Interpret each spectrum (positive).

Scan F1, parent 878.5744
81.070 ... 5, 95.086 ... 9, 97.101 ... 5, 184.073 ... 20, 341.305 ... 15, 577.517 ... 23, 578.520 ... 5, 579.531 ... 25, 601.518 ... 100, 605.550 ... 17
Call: phosphatidylinositol; PI 36:3; C45H81O13P; [M+NH4]+. Eluted at 8.2 min. CE 25.
Assigned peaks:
81.070 C6H9+
95.086 C7H11+
97.101 C7H13+
341.305 C21H41O3+
601.518 C39H69O4+
605.550 C39H73O4+

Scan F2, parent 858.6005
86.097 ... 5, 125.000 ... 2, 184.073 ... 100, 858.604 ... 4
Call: C50H85NO8P+; most likely C50H84NO8P as [M+H]+. No structure assigned. Eluted at 8.2 min. CE 25.
Assigned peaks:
86.097 C5H12N+
184.073 C5H15NO4P+
858.604 precursor

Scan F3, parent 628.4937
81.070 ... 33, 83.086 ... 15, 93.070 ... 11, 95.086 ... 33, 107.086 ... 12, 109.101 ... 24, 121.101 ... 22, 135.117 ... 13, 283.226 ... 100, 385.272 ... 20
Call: Ion formula probably C39H66NO5+. Eluted at 8.2 min. CE 25.
Assigned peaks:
81.070 C6H9+
83.086 C6H11+
93.070 C7H9+
95.086 C7H11+
107.086 C8H11+
109.101 C8H13+
121.101 C9H13+
135.117 C10H15+
283.226 C17H31O3+

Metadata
Sample origin: Mus musculus
Instrument: Thermo Q Exactive Plus Orbitrap
Study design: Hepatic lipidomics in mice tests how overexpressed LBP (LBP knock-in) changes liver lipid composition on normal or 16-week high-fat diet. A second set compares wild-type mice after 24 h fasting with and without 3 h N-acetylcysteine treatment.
Method: positive mode, reversed phase C18
Treatment: 24 h fasting, no NAC
Material: liver
Genotype: wild type
Sample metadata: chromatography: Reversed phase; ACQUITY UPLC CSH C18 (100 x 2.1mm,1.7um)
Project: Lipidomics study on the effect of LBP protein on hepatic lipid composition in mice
